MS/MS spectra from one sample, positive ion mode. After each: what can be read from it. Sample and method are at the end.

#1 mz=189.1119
107.0858 (rel. 22)(C8H11+ loss of CH6O4) 125.0962 (rel. 100)(C8H13O+ loss of CH2O2 + H2O) 135.0804 (rel. 9)(C9H11O+ loss of 3 H2O) 153.0909 (rel. 5)(C9H13O2+ loss of 2 H2O) 165.9816 (rel. 8) 171.1015 (rel. 16)(C9H15O3+ loss of H2O) 189.1122 (rel. 32)(C9H17O4+ precursor)
Annotation: Tentative: Azelaic acid (C9H16O4, [M+H]+), O=C(O)CCCCCCCC(=O)O, or a close isomer. In shorthand, FA 9:1;O2. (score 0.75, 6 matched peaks). Observed at 148 s.

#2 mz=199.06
111.0807 (rel. 4) 111.1171 (rel. 10) 123.0442 (rel. 17)(C7H7O2+ loss of C2H4O3) 140.0466 (rel. 100)(C7H8O3+•) 155.0700 (rel. 27)(C8H11O3+ loss of CO2) 163.0748 (rel. 6) 181.0492 (rel. 9)(C9H9O4+ loss of H2O) 181.0851 (rel. 5) 193.9475 (rel. 11)
Annotation: Formula C9H10O5, ion [M+H]+. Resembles Syringic acid (COc1cc(C(=O)O)cc(OC)c1O) but not peak for peak; possibly an isomer. Observed at 87 s.

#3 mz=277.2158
105.0702 (rel. 16)(C8H9+) 107.0858 (rel. 38)(C8H11+) 109.1014 (rel. 18)(C8H13+) 111.0807 (rel. 10)(C7H11O+) 117.0699 (rel. 5) 119.0858 (rel. 15)(C9H11+) 121.1013 (rel. 27) 123.0805 (rel. 5) 123.1166 (rel. 7)(C9H15+) 131.0853 (rel. 8) 133.1012 (rel. 18)(C10H13+) 135.1168 (rel. 35)(C10H15+) 137.0962 (rel. 6) 143.0852 (rel. 7) 145.1014 (rel. 9)(C11H13+) 147.1167 (rel. 22)(C11H15+) 149.1323 (rel. 26)(C11H17+) 151.1115 (rel. 17)(C10H15O+) 157.1008 (rel. 6) 159.1165 (rel. 6)(C12H15+) 161.1323 (rel. 18)(C12H17+) 163.1115 (rel. 20)(C11H15O+) 163.1480 (rel. 10)(C12H19+) 165.1272 (rel. 9) 171.1166 (rel. 11) 173.1319 (rel. 6)(C13H17+) 175.1118 (rel. 5)(C12H15O+) 175.1477 (rel. 9)(C13H19+) 179.1426 (rel. 6)(C12H19O+ loss of C6H10O) 185.1325 (rel. 6) 221.1535 (rel. 7)(C14H21O2+ loss of C4H8) 231.2116 (rel. 7) 241.1947 (rel. 11)(C18H25+ loss of 2 H2O) 249.2217 (rel. 5) 259.2054 (rel. 19)(C18H27O+ loss of H2O) 277.2158 (rel. 100)(C18H29O2+ precursor)
Annotation: Level 3: C18H28O2 | [M+H]+ | FA 18:4 or isomer. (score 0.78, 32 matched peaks). Observed at 227 s.

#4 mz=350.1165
106.0654 (rel. 100)(C7H8N+ from *C(N)c1ccccc1) 114.0010 (rel. 13)(C4H4NOS+) 114.0375 (rel. 5)(C5H8NS+) 118.0653 (rel. 4)(C8H8N+) 160.0425 (rel. 25)(C6H10NO2S+) 164.0525 (rel. 9)(C9H10NS+) 174.0547 (rel. 23)(C10H8NO2+) 192.0475 (rel. 27)(C10H10NOS+)
Annotation: Neutral formula C16H19N3O4S ([M+H]+); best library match Ampicillin, SMILES c1cccc(C(N)C(=O)NC2C(=O)N3C2SC(C)(C)C3C(=O)O)c1. Observed at 78 s.

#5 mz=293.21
105.0701 (rel. 29)(C8H9+) 107.0858 (rel. 45)(C8H11+) 109.0652 (rel. 15)(C7H9O+) 109.1014 (rel. 36)(C8H13+) 111.0805 (rel. 15) 117.0702 (rel. 11)(C9H9+) 119.0857 (rel. 38)(C9H11+) 121.1012 (rel. 27) 123.0804 (rel. 28)(C8H11O+) 125.0963 (rel. 28) 127.1117 (rel. 14) 131.0854 (rel. 21)(C10H11+) 133.1012 (rel. 34)(C10H13+) 135.0804 (rel. 15)(C9H11O+) 135.1168 (rel. 18)(C10H15+) 137.0959 (rel. 41) 145.1010 (rel. 24)(C11H13+) 147.1166 (rel. 30)(C11H15+) 149.0959 (rel. 37)(C10H13O+) 151.1115 (rel. 51)(C10H15O+) 153.0905 (rel. 11) 155.1066 (rel. 11) 159.1166 (rel. 25)(C12H15+) 163.1114 (rel. 32)(C11H15O+) 165.1270 (rel. 21) 173.1322 (rel. 17)(C13H17+) 177.1272 (rel. 26)(C12H17O+) 187.1115 (rel. 12) 189.1273 (rel. 14)(C13H17O+) 191.1428 (rel. 12)(C13H19O+) 223.1330 (rel. 15) 229.1952 (rel. 11) 247.2056 (rel. 15)(C17H27O+ loss of CH2O2) 257.1896 (rel. 26)(C18H25O+ loss of 2 H2O) 275.2000 (rel. 100)(C18H27O2+ loss of H2O) 293.2106 (rel. 100)(C18H29O3+ precursor)
Annotation: Formula C18H28O3, ion [M+H]+. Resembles 8-[3-oxo-2-[(E)-pent-2-enyl]cyclopenten-1-yl]octanoic acid (C1(CCCCCCCC(=O)O)=C(CC=CCC)C(=O)CC1) but not peak for peak; possibly an isomer. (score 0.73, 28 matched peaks). Observed at 232 s.

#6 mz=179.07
105.0338 (rel. 27) 105.0702 (rel. 12)(C8H9+ loss of C2H2O3) 119.0492 (rel. 28)(C8H7O+ loss of C2H4O2) 119.0857 (rel. 6) 133.0648 (rel. 18)(C9H9O+ loss of CH2O2) 133.1010 (rel. 13) 147.0439 (rel. 100)(C9H7O2+ loss of CH4O) 161.0596 (rel. 56)(C10H9O2+ loss of H2O) 161.0962 (rel. 6) 179.0702 (rel. 77)(C10H11O3+ precursor)
Annotation: [M+H]+ of C10H10O3. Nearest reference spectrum Coniferyl aldehyde, COc1cc(C=CC=O)ccc1O; the fit is partial, so an isomer is as likely. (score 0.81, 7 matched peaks). Observed at 149 s.

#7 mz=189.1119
107.0858 (rel. 18)(C8H11+ loss of CH6O4) 125.0962 (rel. 100)(C8H13O+ loss of CH2O2 + H2O) 135.0807 (rel. 7)(C9H11O+ loss of 3 H2O) 153.0910 (rel. 5)(C9H13O2+ loss of 2 H2O) 165.9818 (rel. 5) 171.1016 (rel. 14)(C9H15O3+ loss of H2O) 189.1119 (rel. 34)(C9H17O4+ precursor)
Annotation: C9H16O4, [M+H]+: Azelaic acid or an isomer (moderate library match). O=C(O)CCCCCCCC(=O)O. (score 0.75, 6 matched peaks). Observed at 154 s.

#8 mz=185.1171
101.0600 (rel. 5) 107.0860 (rel. 15)(C8H11+ loss of C2H6O3) 111.1171 (rel. 14)(C8H15+ loss of C2H2O3) 121.1012 (rel. 100) 131.0854 (rel. 9)(C10H11+ loss of 3 H2O) 139.1115 (rel. 55)(C9H15O+ loss of CH2O2) 149.0960 (rel. 5)(C10H13O+ loss of 2 H2O)
Annotation: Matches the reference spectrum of Sebacic acid. Formula C10H18O4, ion [M+H-H2O]+, structure C(CCCCCCCC(=O)O)C(=O)O. Shorthand FA 10:1;O2. Observed at 190 s.

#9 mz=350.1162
106.0654 (rel. 100)(C7H8N+ from *C(N)c1ccccc1) 114.0010 (rel. 12)(C4H4NOS+) 114.0374 (rel. 5)(C5H8NS+) 160.0426 (rel. 23)(C6H10NO2S+) 164.0525 (rel. 9)(C9H10NS+) 174.0548 (rel. 23)(C10H8NO2+) 192.0476 (rel. 26)(C10H10NOS+)
Annotation: C16H19N3O4S, seen as [M+H]+. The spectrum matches Ampicillin, CC1(C)SC2C(NC(=O)C(N)c3ccccc3)C(=O)N2C1C(=O)O (MSI level 2). Stereochemistry is not determined. Observed at 91 s.

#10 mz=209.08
103.0546 (rel. 15)(C8H7+) 105.0701 (rel. 15)(C8H9+) 106.0416 (rel. 14)(C7H6O+•) 107.0494 (rel. 13)(C7H7O+) 107.0857 (rel. 29)(C8H11+) 109.0651 (rel. 25)(C7H9O+) 109.1014 (rel. 16)(C8H13+ loss of C3O4) 111.0443 (rel. 32)(C6H7O2+ loss of C5H6O2) 111.0807 (rel. 18)(C7H11O+ loss of C4H2O3) 119.0857 (rel. 17)(C9H11+ loss of C2H2O4) 121.0649 (rel. 44)(C8H9O+ loss of C3H4O3) 121.1012 (rel. 29) 123.0805 (rel. 24)(C8H11O+ loss of C3H2O3) 125.0598 (rel. 24)(C7H9O2+ loss of C4H4O2) 131.0489 (rel. 18)(C9H7O+ loss of C2H6O3) 131.0855 (rel. 12)(C10H11+ loss of CH2O4) 133.1011 (rel. 24) 135.0806 (rel. 13)(C9H11O+ loss of C2H2O3) 135.1166 (rel. 27) 145.0284 (rel. 33) 145.1010 (rel. 41) 149.0596 (rel. 65)(C9H9O2+ loss of C2H4O2) 149.0959 (rel. 23) 149.1323 (rel. 13) 151.1118 (rel. 23) 153.0909 (rel. 19)(C9H13O2+ loss of C2O2) 153.1272 (rel. 15) 163.1115 (rel. 52) 173.0957 (rel. 12) 173.1321 (rel. 14) 177.0544 (rel. 100)(C10H9O3+ loss of CH4O) 181.0855 (rel. 16)(C10H13O3+ loss of CO) 191.0700 (rel. 46)(C11H11O3+ loss of H2O) 191.1064 (rel. 47) 191.1427 (rel. 12) 209.0806 (rel. 53)(C11H13O4+ precursor)
Annotation: [M+H-H2O]+, C11H14O5, COC(=O)C1=COC(O)C2C(CO)=CCC12, Genipin [level 2]. Observed at 160 s.

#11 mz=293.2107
105.0702 (rel. 13)(C8H9+) 107.0857 (rel. 24)(C8H11+) 109.0652 (rel. 6)(C7H9O+) 109.1014 (rel. 14)(C8H13+) 111.0805 (rel. 6) 117.0704 (rel. 6)(C9H9+) 119.0857 (rel. 18)(C9H11+) 121.1015 (rel. 12) 123.0805 (rel. 8)(C8H11O+) 125.0962 (rel. 12) 131.0856 (rel. 11)(C10H11+) 133.1011 (rel. 20)(C10H13+) 135.0809 (rel. 6)(C9H11O+) 135.1169 (rel. 9) 137.0958 (rel. 11) 141.0908 (rel. 6) 145.1008 (rel. 11)(C11H13+) 147.1167 (rel. 26)(C11H15+) 149.0961 (rel. 29)(C10H13O+) 151.1116 (rel. 77)(C10H15O+) 153.0907 (rel. 6) 155.1066 (rel. 5) 159.1168 (rel. 15)(C12H15+) 161.0960 (rel. 7) 161.1324 (rel. 6)(C12H17+) 163.1116 (rel. 18)(C11H15O+) 165.1274 (rel. 11) 177.1274 (rel. 20)(C12H17O+) 179.1059 (rel. 7) 187.1117 (rel. 7) 223.1328 (rel. 14) 229.1952 (rel. 6) 247.2055 (rel. 7)(C17H27O+ loss of CH2O2) 257.1897 (rel. 16)(C18H25O+ loss of 2 H2O) 275.2001 (rel. 96)(C18H27O2+ loss of H2O) 293.2103 (rel. 100)(C18H29O3+ precursor)
Annotation: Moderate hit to 8-[3-oxo-2-[(E)-pent-2-enyl]cyclopenten-1-yl]octanoic acid, CCC=CCC1=C(CCCCCCCC(=O)O)CCC1=O; C18H28O3 as [M+H]+. The formula is firmer than the structure. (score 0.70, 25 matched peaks). Observed at 244 s.

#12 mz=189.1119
107.0859 (rel. 21)(C8H11+ loss of CH6O4) 125.0962 (rel. 100)(C8H13O+ loss of CH2O2 + H2O) 135.0800 (rel. 9)(C9H11O+ loss of 3 H2O) 153.0907 (rel. 7)(C9H13O2+ loss of 2 H2O) 171.1014 (rel. 16)(C9H15O3+ loss of H2O) 189.1119 (rel. 32)(C9H17O4+ precursor)
Annotation: [M+H]+ of C9H16O4. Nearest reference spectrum Azelaic acid, O=C(O)CCCCCCCC(=O)O; the fit is partial, so an isomer is as likely. In shorthand, FA 9:1;O2. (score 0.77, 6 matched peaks). Observed at 160 s.

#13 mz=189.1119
107.0857 (rel. 18)(C8H11+ loss of CH6O4) 125.0961 (rel. 100)(C8H13O+ loss of CH2O2 + H2O) 135.0802 (rel. 4)(C9H11O+ loss of 3 H2O) 143.1065 (rel. 5)(C8H15O2+ loss of CH2O2) 171.1016 (rel. 19)(C9H15O3+ loss of H2O) 189.1125 (rel. 26)(C9H17O4+ precursor)
Annotation: [M+H]+ of C9H16O4. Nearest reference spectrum Azelaic acid, C(CCCCC(=O)O)CCC(=O)O; the fit is partial, so an isomer is as likely. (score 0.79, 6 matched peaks). Observed at 166 s.

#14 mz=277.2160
105.0701 (rel. 16)(C8H9+) 107.0858 (rel. 39)(C8H11+) 109.0650 (rel. 7) 109.1014 (rel. 21)(C8H13+) 111.0806 (rel. 10)(C7H11O+) 117.0701 (rel. 6) 119.0857 (rel. 16)(C9H11+) 121.1013 (rel. 34) 123.0806 (rel. 8) 123.1170 (rel. 6)(C9H15+) 131.0856 (rel. 9) 133.1012 (rel. 20)(C10H13+) 135.1168 (rel. 37)(C10H15+) 137.0957 (rel. 6) 145.1009 (rel. 13)(C11H13+) 147.1167 (rel. 22)(C11H15+) 149.0959 (rel. 9) 149.1324 (rel. 23)(C11H17+) 151.1117 (rel. 19)(C10H15O+) 157.0833 (rel. 20) 159.1165 (rel. 9)(C12H15+) 161.1324 (rel. 20)(C12H17+) 163.1116 (rel. 18)(C11H15O+) 163.1478 (rel. 11)(C12H19+) 165.1271 (rel. 9) 171.1165 (rel. 8) 173.1321 (rel. 6)(C13H17+) 175.1479 (rel. 9)(C13H19+) 179.1427 (rel. 7)(C12H19O+ loss of C6H10O) 185.1319 (rel. 8) 221.1536 (rel. 8)(C14H21O2+ loss of C4H8) 231.2103 (rel. 6)(C17H27+ loss of CH2O2) 235.1695 (rel. 6)(C15H23O2+ loss of C3H6) 241.1949 (rel. 11)(C18H25+ loss of 2 H2O) 259.2049 (rel. 16)(C18H27O+ loss of H2O) 277.2157 (rel. 100)(C18H29O2+ precursor)
Annotation: Level 3: C18H28O2 | [M+H]+ | FA 18:4 or isomer. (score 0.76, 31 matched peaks). Observed at 222 s.

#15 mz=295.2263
105.0701 (rel. 19)(C8H9+) 107.0858 (rel. 44)(C8H11+) 109.1014 (rel. 38)(C8H13+) 111.0806 (rel. 27)(C7H11O+) 113.0964 (rel. 9) 117.0701 (rel. 8) 119.0856 (rel. 22)(C9H11+) 121.1012 (rel. 36) 123.0806 (rel. 13) 123.1169 (rel. 10)(C9H15+) 125.0962 (rel. 43) 131.0855 (rel. 8)(C10H11+) 133.1012 (rel. 32)(C10H13+) 135.1168 (rel. 36)(C10H15+) 137.0960 (rel. 20)(C9H13O+) 139.1116 (rel. 17)(C9H15O+) 145.1012 (rel. 10)(C11H13+) 147.1167 (rel. 33)(C11H15+) 149.0961 (rel. 9) 149.1324 (rel. 26)(C11H17+) 151.1116 (rel. 52)(C10H15O+) 161.1322 (rel. 24)(C12H17+) 163.1116 (rel. 24)(C11H15O+) 165.1272 (rel. 30)(C11H17O+) 171.1165 (rel. 9) 173.1323 (rel. 9) 175.1117 (rel. 9) 175.1481 (rel. 11)(C13H19+) 179.1427 (rel. 19)(C12H19O+) 189.1119 (rel. 9) 231.2105 (rel. 9)(C17H27+ loss of CH2O2 + H2O) 241.1945 (rel. 10)(C18H25+ loss of 3 H2O) 249.2206 (rel. 14)(C17H29O+ loss of CH2O2) 259.2052 (rel. 17)(C18H27O+ loss of 2 H2O) 277.2158 (rel. 100)(C18H29O2+ loss of H2O) 295.2265 (rel. 26)(C18H31O3+ precursor)
Annotation: Level 3: C18H30O3 | [M+H]+ | FA 18:3;O or isomer. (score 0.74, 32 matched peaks). Observed at 226 s.

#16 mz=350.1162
106.0654 (rel. 100)(C7H8N+ from *C(N)c1ccccc1) 114.0010 (rel. 11)(C4H4NOS+) 114.0374 (rel. 5)(C5H8NS+) 118.0654 (rel. 5)(C8H8N+) 160.0425 (rel. 25)(C6H10NO2S+) 164.0528 (rel. 11)(C9H10NS+) 174.0547 (rel. 22)(C10H8NO2+) 192.0475 (rel. 25)(C10H10NOS+)
Annotation: [M+H]+ of Ampicillin (C16H19N3O4S); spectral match. CC1(C)SC2C(NC(=O)C(N)c3ccccc3)C(=O)N2C1C(=O)O. Observed at 72 s.

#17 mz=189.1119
107.0858 (rel. 18)(C8H11+ loss of CH6O4) 125.0961 (rel. 100)(C8H13O+ loss of CH2O2 + H2O) 135.0803 (rel. 7)(C9H11O+ loss of 3 H2O) 153.0906 (rel. 7)(C9H13O2+ loss of 2 H2O) 165.9816 (rel. 6) 171.1017 (rel. 15)(C9H15O3+ loss of H2O) 189.1118 (rel. 30)(C9H17O4+ precursor)
Annotation: Level 3: C9H16O4 | [M+H]+ | Azelaic acid or isomer | O=C(O)CCCCCCCC(=O)O. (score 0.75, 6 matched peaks). Observed at 142 s.

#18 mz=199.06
123.0441 (rel. 17)(C7H7O2+ loss of C2H4O3) 140.0467 (rel. 100)(C7H8O3+•) 155.0701 (rel. 22)(C8H11O3+ loss of CO2) 181.0493 (rel. 6)(C9H9O4+ loss of H2O)
Annotation: [M+H]+, C9H10O5, COc1cc(C(=O)O)cc(OC)c1O, Syringic acid [level 2] Stereochemistry is not determined. Observed at 147 s.

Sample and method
Listed for the study as a whole: Homo sapiens, Felis catus
Acquired on: qExactive
Preparation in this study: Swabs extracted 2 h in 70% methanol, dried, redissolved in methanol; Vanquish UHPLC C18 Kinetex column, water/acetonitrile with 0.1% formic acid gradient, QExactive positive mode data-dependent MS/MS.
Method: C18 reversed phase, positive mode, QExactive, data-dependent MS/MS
Extract: 70% methanol swab extract
Title: Fermentation Festival Samples GNPS
Keywords: Fermentation
